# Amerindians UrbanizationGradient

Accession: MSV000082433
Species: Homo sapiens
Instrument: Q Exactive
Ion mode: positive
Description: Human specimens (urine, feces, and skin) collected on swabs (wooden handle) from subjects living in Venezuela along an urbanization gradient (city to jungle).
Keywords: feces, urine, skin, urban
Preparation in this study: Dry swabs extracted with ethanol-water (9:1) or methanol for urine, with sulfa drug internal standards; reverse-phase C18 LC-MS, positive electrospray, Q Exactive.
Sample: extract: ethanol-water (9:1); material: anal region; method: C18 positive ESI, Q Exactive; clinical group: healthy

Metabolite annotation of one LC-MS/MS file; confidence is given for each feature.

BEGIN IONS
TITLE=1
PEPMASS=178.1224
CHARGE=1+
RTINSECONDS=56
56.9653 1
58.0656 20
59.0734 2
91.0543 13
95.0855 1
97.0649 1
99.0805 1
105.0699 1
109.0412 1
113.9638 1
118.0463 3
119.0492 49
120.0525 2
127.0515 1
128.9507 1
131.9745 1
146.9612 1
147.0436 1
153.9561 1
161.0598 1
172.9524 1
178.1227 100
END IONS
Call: Composition C11H16NO+; not identified further. Class: Benzene and substituted derivatives.
Candidates for C11H16NO [M]+, with the chance of each: (3-formylphenyl)methyl-trimethylazanium, C[N+](C)(C)Cc1cccc(C=O)c1 (30%) | (2-formylphenyl)methyl-trimethylazanium, C[N+](C)(C)Cc1ccccc1C=O (27%) | trimethyl(phenacyl)azanium, C[N+](C)(C)CC(=O)c1ccccc1 (16%) | (4-formylphenyl)methyl-trimethylazanium, C[N+](C)(C)Cc1ccc(C=O)cc1 (4%) | other (23%)
Peaks: 178.1227 C11H16NO+ precursor | 119.0492 C8H7O+ | 91.0543 C7H7+ | 58.0656 C3H8N+

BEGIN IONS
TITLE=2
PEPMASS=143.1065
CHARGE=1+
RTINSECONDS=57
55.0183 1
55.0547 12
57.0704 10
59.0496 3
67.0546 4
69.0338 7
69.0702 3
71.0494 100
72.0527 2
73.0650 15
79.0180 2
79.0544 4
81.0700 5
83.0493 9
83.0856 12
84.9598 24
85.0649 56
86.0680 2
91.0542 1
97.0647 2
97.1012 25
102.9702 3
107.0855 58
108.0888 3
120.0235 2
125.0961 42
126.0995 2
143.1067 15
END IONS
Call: Composition C8H15O2+; not identified further.
Peaks: 143.1067 C8H15O2+ precursor | 107.0855 C8H11+ | 97.1012 C7H13+ | 85.0649 C5H9O+ | 83.0856 C6H11+ | 83.0493 C5H7O+ | 81.0700 C6H9+ | 79.0544 C6H7+ | 73.0650 C4H9O+ | 71.0494 C4H7O+ | 69.0338 C4H5O+ | 67.0546 C5H7+ | 57.0704 C4H9+ | 55.0547 C4H7+

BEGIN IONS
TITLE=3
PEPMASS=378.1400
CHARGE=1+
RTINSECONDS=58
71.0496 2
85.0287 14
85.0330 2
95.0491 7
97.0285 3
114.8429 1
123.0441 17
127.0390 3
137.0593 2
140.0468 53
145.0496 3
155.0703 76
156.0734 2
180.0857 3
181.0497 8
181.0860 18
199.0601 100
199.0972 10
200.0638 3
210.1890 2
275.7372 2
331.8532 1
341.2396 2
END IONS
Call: Glucosyringic acid, COc1cc(C(=O)O)cc(OC)c1OC1OC(CO)C(O)C(O)C1O or a close isomer (C15H20O10, [M+NH4]+).
Candidates for C15H20O10 [M+NH4]+, with the chance of each: Glucosyringic acid, COc1cc(C(=O)O)cc(OC)c1OC1OC(CO)C(O)C(O)C1O (40%) | Benzoic acid + 1O, 2MeO, O-Hex, COc1cc(C(=O)OC2OC(CO)C(O)C(O)C2O)cc(OC)c1O (12%) | other (48%)
Peaks: 199.0972 C10H15O4+ | 199.0601 C9H11O5+ | 181.0860 C10H13O3+ | 181.0497 C9H9O4+ | 155.0703 C8H11O3+ | 140.0468 C7H8O3+• | 123.0441 C7H7O2+ | 95.0491 C6H7O+ | 85.0287 C4H5O2+

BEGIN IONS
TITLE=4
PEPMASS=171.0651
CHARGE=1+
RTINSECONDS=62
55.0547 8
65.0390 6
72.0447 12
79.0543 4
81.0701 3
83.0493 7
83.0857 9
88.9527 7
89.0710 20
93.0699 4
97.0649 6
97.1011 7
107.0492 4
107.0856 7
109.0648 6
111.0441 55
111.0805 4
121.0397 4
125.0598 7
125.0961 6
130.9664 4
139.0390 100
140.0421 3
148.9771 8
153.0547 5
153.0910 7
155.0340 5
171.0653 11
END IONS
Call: C8H11O4+; most likely C8H10O4 as [M+H]+. No structure assigned.
Peaks: 171.0653 C8H11O4+ precursor | 155.0340 C7H7O4+ | 153.0547 C8H9O3+ | 139.0390 C7H7O3+ | 125.0598 C7H9O2+ | 111.0441 C6H7O2+ | 109.0648 C7H9O+ | 97.0649 C6H9O+ | 93.0699 C7H9+ | 83.0857 C6H11+ | 83.0493 C5H7O+ | 65.0390 C5H5+ | 55.0547 C4H7+

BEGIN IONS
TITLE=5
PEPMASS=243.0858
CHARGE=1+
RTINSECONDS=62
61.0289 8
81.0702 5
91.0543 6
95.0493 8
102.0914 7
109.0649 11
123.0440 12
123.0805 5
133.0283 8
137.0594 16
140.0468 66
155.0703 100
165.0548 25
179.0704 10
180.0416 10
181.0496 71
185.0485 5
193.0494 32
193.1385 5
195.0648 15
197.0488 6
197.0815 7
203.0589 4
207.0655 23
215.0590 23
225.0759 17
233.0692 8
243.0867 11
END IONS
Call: C11H15O6+; most likely C11H14O6 as [M+H]+. No structure assigned.
Candidates for C11H14O6 [M+H]+, with the chance of each: 2,3-dihydroxy-1-(4-hydroxy-3,5-dimethoxyphenyl)propan-1-one, COc1cc(C(=O)C(O)CO)cc(OC)c1O (48%) | methyl 2-hydroxy-2-(4-hydroxy-3,5-dimethoxyphenyl)acetate, COC(=O)C(O)c1cc(OC)c(O)c(OC)c1 (4%) | other (48%)
Peaks: 243.0867 C11H15O6+ precursor | 225.0759 C11H13O5+ | 207.0655 C11H11O4+ | 197.0815 C10H13O4+ | 195.0648 C10H11O4+ | 193.0494 C10H9O4+ | 181.0496 C9H9O4+ | 179.0704 C10H11O3+ | 165.0548 C9H9O3+ | 155.0703 C8H11O3+ | 140.0468 C7H8O3+• | 137.0594 C8H9O2+ | 133.0283 C8H5O2+ | 123.0440 C7H7O2+ | 109.0649 C7H9O+ | 95.0493 C6H7O+ | 91.0543 C7H7+ | 81.0702 C6H9+ | 61.0289 C2H5O2+

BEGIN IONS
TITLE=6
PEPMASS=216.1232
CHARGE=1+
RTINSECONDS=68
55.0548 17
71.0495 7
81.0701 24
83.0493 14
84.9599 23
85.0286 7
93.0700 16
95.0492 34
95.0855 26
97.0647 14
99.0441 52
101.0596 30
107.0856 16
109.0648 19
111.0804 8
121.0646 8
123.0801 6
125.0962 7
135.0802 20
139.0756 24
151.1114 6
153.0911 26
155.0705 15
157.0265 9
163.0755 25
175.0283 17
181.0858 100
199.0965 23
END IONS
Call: Composition C10H18NO4+; not identified further.
Peaks: 199.0965 C10H15O4+ | 181.0858 C10H13O3+ | 163.0755 C10H11O2+ | 155.0705 C8H11O3+ | 153.0911 C9H13O2+ | 139.0756 C8H11O2+ | 135.0802 C9H11O+ | 121.0646 C8H9O+ | 111.0804 C7H11O+ | 109.0648 C7H9O+ | 107.0856 C8H11+ | 101.0596 C5H9O2+ | 99.0441 C5H7O2+ | 97.0647 C6H9O+ | 95.0855 C7H11+ | 95.0492 C6H7O+ | 93.0700 C7H9+ | 85.0286 C4H5O2+ | 83.0493 C5H7O+ | 81.0701 C6H9+ | 71.0495 C4H7O+ | 55.0548 C4H7+

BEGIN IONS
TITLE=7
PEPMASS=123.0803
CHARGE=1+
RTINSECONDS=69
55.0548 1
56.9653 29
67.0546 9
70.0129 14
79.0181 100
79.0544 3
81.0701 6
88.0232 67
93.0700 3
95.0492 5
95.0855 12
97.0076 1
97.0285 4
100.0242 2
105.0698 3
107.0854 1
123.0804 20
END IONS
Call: C8H11O+; most likely C8H10O as [M+H]+. No structure assigned.
Peaks: 95.0855 C7H11+ | 95.0492 C6H7O+ | 81.0701 C6H9+ | 79.0181 C5H3O+ | 67.0546 C5H7+

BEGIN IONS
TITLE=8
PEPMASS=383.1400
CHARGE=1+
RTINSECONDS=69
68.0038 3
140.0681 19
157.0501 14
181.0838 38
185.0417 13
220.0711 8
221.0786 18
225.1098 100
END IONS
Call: Unknown.

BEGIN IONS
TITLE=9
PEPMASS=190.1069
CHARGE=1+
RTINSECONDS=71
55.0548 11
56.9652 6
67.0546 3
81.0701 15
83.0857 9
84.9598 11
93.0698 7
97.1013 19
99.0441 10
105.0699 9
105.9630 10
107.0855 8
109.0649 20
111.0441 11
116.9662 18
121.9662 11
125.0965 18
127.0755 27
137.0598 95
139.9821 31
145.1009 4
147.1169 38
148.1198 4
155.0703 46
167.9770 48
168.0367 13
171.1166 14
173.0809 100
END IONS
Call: C8H16NO4+; most likely C8H12O4 as [M+NH4]+. No structure assigned.
Peaks: 173.0809 C8H13O4+ | 155.0703 C8H11O3+ | 137.0598 C8H9O2+ | 127.0755 C7H11O2+ | 111.0441 C6H7O2+ | 109.0649 C7H9O+ | 99.0441 C5H7O2+ | 97.1013 C7H13+ | 93.0698 C7H9+ | 83.0857 C6H11+ | 81.0701 C6H9+ | 55.0548 C4H7+

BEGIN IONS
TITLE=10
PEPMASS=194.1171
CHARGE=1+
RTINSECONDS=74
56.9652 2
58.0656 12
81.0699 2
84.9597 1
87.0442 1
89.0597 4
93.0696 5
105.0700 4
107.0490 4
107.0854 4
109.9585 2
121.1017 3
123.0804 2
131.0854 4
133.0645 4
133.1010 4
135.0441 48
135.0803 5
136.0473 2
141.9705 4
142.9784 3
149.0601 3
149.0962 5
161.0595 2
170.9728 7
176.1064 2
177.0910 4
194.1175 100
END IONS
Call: Composition C11H16NO2+; not identified further.
Peaks: 194.1175 C11H16NO2+ precursor | 177.0910 C11H13O2+ | 149.0962 C10H13O+ | 149.0601 C9H9O2+ | 135.0803 C9H11O+ | 135.0441 C8H7O2+ | 133.0645 C9H9O+ | 131.0854 C10H11+ | 107.0854 C8H11+ | 107.0490 C7H7O+ | 105.0700 C8H9+ | 93.0696 C7H9+ | 58.0656 C3H8N+

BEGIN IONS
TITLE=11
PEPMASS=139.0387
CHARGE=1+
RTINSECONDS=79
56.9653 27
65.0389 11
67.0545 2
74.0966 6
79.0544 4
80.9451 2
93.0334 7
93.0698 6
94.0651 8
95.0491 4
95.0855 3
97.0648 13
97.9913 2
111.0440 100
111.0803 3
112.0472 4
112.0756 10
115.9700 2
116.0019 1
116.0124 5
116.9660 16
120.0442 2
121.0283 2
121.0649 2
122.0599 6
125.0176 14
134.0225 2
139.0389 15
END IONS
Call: C7H7O3+; most likely C7H6O3 as [M+H]+. No structure assigned.
Candidates for C7H6O3 [M+H]+, with the chance of each: 3,4-Dihydroxybenzaldehyde, O=Cc1ccc(O)c(O)c1 (18%) | 3,5-Dihydroxybenzaldehyde, O=Cc1cc(O)cc(O)c1 (7%) | 2,3-Dihydroxybenzaldehyde, O=Cc1cccc(O)c1O (5%) | 2,5-Dihydroxybenzaldehyde, O=Cc1cc(O)ccc1O (3%) | other (67%)
Peaks: 139.0389 C7H7O3+ precursor | 111.0440 C6H7O2+ | 93.0334 C6H5O+ | 65.0389 C5H5+

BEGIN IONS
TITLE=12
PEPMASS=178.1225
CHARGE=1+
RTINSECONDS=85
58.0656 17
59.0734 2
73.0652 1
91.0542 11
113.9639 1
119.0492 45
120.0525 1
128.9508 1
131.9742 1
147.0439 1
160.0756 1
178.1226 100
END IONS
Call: Composition C11H16NO+; not identified further. Class: Benzene and substituted derivatives.
Candidates for C11H16NO [M]+, with the chance of each: (3-formylphenyl)methyl-trimethylazanium, C[N+](C)(C)Cc1cccc(C=O)c1 (31%) | (2-formylphenyl)methyl-trimethylazanium, C[N+](C)(C)Cc1ccccc1C=O (27%) | trimethyl(phenacyl)azanium, C[N+](C)(C)CC(=O)c1ccccc1 (16%) | (4-formylphenyl)methyl-trimethylazanium, C[N+](C)(C)Cc1ccc(C=O)cc1 (4%) | other (22%)
Peaks: 178.1226 C11H16NO+ precursor | 119.0492 C8H7O+ | 91.0542 C7H7+ | 58.0656 C3H8N+

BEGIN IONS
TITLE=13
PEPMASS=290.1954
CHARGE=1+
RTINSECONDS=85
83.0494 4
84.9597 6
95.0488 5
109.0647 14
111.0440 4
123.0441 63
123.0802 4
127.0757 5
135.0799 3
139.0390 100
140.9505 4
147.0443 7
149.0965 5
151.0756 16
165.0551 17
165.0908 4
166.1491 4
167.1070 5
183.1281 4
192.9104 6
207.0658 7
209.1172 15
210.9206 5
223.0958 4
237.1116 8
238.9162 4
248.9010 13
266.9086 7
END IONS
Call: Not annotated.

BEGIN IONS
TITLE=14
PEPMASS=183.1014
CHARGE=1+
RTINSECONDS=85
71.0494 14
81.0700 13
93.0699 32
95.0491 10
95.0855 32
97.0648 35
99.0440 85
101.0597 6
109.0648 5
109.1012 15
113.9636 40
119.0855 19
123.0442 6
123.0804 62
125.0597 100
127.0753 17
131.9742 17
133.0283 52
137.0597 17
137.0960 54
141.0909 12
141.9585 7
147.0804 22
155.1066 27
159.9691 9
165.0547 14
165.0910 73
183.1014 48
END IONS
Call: Composition C10H15O3+; not identified further.
Peaks: 183.1014 C10H15O3+ precursor | 165.0910 C10H13O2+ | 155.1066 C9H15O2+ | 147.0804 C10H11O+ | 141.0909 C8H13O2+ | 137.0960 C9H13O+ | 137.0597 C8H9O2+ | 127.0753 C7H11O2+ | 125.0597 C7H9O2+ | 123.0442 C7H7O2+ | 119.0855 C9H11+ | 109.1012 C8H13+ | 109.0648 C7H9O+ | 101.0597 C5H9O2+ | 99.0440 C5H7O2+ | 97.0648 C6H9O+ | 95.0855 C7H11+ | 95.0491 C6H7O+ | 93.0699 C7H9+ | 81.0700 C6H9+ | 71.0494 C4H7O+

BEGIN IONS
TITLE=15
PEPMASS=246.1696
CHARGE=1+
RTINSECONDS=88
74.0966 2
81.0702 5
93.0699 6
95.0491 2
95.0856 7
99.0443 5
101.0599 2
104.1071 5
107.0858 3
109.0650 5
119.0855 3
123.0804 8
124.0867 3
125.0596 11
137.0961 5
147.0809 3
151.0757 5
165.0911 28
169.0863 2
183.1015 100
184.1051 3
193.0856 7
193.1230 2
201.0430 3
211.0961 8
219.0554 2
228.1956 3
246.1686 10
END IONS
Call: Tentative composition C12H24NO4+.
Peaks: 246.1686 C12H24NO4+ precursor | 183.1015 C10H15O3+ | 165.0911 C10H13O2+ | 151.0757 C9H11O2+ | 137.0961 C9H13O+ | 125.0596 C7H9O2+ | 109.0650 C7H9O+ | 99.0443 C5H7O2+ | 95.0856 C7H11+ | 93.0699 C7H9+ | 81.0702 C6H9+

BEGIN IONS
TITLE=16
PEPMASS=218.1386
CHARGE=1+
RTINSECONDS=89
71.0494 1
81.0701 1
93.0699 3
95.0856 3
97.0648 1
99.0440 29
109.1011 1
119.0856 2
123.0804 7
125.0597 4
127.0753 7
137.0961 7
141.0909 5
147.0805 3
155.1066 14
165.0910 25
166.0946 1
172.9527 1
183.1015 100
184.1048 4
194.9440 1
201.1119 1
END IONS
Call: C10H20NO4+; most likely C10H16O4 as [M+NH4]+. No structure assigned.
Candidates for C10H16O4 [M+NH4]+, with the chance of each: 6,9-dioxo-decanoic acid, CC(=O)CCC(=O)CCCCC(=O)O (18%) | other (82%)
Peaks: 183.1015 C10H15O3+ | 165.0910 C10H13O2+ | 155.1066 C9H15O2+ | 141.0909 C8H13O2+ | 137.0961 C9H13O+ | 127.0753 C7H11O2+ | 99.0440 C5H7O2+

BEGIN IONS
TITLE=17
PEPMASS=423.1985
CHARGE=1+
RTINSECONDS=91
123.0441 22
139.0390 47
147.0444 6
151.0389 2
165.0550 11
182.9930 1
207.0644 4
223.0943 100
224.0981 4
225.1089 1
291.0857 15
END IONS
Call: Composition C20H32NaO8+; not identified further.
Peaks: 223.0943 C10H16NaO4+ | 165.0550 C9H9O3+ | 147.0444 C9H7O2+ | 139.0390 C7H7O3+ | 123.0441 C7H7O2+

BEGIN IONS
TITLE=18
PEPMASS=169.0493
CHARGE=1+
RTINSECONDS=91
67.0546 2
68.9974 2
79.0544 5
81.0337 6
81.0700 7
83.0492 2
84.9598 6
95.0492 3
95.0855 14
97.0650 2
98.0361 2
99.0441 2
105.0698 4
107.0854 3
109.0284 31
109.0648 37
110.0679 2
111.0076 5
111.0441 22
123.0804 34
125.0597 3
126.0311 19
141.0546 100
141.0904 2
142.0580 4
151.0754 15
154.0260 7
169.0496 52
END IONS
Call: C8H9O4+; most likely C8H8O4 as [M+H]+. No structure assigned.
Candidates for C8H8O4 [M+H]+, with the chance of each: 2,6-Dimethoxyquinone, COC1=CC(=O)C=C(OC)C1=O (18%) | 2,5-Dimethoxy-1,4-benzoquinone, COC1=CC(=O)C(OC)=CC1=O (14%) | 4,5-dimethoxycyclohexa-3,5-diene-1,2-dione, COC1=CC(=O)C(=O)C=C1OC (5%) | 3,5-dimethoxycyclohexa-3,5-diene-1,2-dione, COC1=CC(=O)C(=O)C(OC)=C1 (4%) | other (59%)
Peaks: 169.0496 C8H9O4+ precursor | 141.0546 C7H9O3+ | 126.0311 C6H6O3+• | 111.0441 C6H7O2+ | 111.0076 C5H3O3+ | 109.0284 C6H5O2+ | 81.0700 C6H9+ | 81.0337 C5H5O+ | 79.0544 C6H7+

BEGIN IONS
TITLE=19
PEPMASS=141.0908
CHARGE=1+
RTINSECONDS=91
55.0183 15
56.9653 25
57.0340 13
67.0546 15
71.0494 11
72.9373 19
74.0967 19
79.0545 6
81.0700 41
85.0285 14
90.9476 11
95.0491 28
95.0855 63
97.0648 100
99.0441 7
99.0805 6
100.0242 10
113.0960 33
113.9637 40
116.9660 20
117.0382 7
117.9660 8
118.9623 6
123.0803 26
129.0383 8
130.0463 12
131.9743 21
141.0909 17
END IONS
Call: Composition C8H13O2+; not identified further.
Peaks: 141.0909 C8H13O2+ precursor | 113.0960 C7H13O+ | 99.0805 C6H11O+ | 99.0441 C5H7O2+ | 97.0648 C6H9O+ | 95.0855 C7H11+ | 95.0491 C6H7O+ | 85.0285 C4H5O2+ | 81.0700 C6H9+ | 79.0545 C6H7+ | 71.0494 C4H7O+ | 67.0546 C5H7+ | 57.0340 C3H5O+ | 55.0183 C3H3O+

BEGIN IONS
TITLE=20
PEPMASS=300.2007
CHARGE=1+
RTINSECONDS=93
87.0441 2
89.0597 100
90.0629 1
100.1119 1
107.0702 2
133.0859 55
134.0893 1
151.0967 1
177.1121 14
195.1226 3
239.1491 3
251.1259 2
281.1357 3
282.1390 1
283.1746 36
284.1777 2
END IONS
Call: Best structure, with high confidence: Hexaethylene glycol, OCCOCCOCCOCCOCCOCCO (C12H26O7, [M+NH4]+). Class: Organooxygen compounds.
Candidates for C12H26O7 [M+NH4]+, with the chance of each: Hexaethylene glycol, OCCOCCOCCOCCOCCOCCO (95%) | other (5%)
Peaks: 283.1746 C12H27O7+ | 89.0597 C4H9O2+ (*CCOCCO)

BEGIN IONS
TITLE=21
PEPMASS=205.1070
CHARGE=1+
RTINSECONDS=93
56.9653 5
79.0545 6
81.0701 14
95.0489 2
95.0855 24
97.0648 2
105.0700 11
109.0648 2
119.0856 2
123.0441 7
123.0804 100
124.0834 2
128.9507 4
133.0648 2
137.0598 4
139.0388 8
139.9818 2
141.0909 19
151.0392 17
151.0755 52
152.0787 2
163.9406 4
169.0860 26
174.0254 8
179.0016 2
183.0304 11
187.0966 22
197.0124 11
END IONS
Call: C9H17O5+; most likely C9H16O5 as [M+H]+. No structure assigned.
Peaks: 187.0966 C9H15O4+ | 169.0860 C9H13O3+ | 151.0755 C9H11O2+ | 141.0909 C8H13O2+ | 139.0388 C7H7O3+ | 123.0441 C7H7O2+ | 105.0700 C8H9+ | 95.0855 C7H11+ | 81.0701 C6H9+ | 79.0545 C6H7+

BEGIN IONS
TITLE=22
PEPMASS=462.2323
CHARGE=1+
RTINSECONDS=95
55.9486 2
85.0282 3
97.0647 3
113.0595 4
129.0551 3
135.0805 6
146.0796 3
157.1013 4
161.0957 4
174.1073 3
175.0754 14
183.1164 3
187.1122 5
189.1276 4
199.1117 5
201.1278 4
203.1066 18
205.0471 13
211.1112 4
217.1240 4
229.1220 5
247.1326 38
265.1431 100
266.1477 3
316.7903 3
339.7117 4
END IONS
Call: C21H36NO10+; most likely C21H32O10 as [M+NH4]+. No structure assigned. Class: Prenol lipids.
Candidates for C21H32O10 [M+NH4]+, with the chance of each: dihydrophaseic acid 4-O-glucoside, CC(C=CC1(O)C2(C)COC1(C)CC(OC1OC(CO)C(O)C(O)C1O)C2)=CC(=O)O (29%) | CC1C2(OC3OC(CO)C(O)C(O)C3O)CC34CC(=O)OC3(CC(O)C4C)C1(C)CO2 (11%) | other (60%)
Peaks: 265.1431 C15H21O4+ | 247.1326 C15H19O3+ | 229.1220 C15H17O2+ | 203.1066 C13H15O2+ | 201.1278 C14H17O+ | 199.1117 C14H15O+ | 187.1122 C13H15O+ | 175.0754 C11H11O2+ | 161.0957 C11H13O+ | 157.1013 C12H13+ | 135.0805 C9H11O+
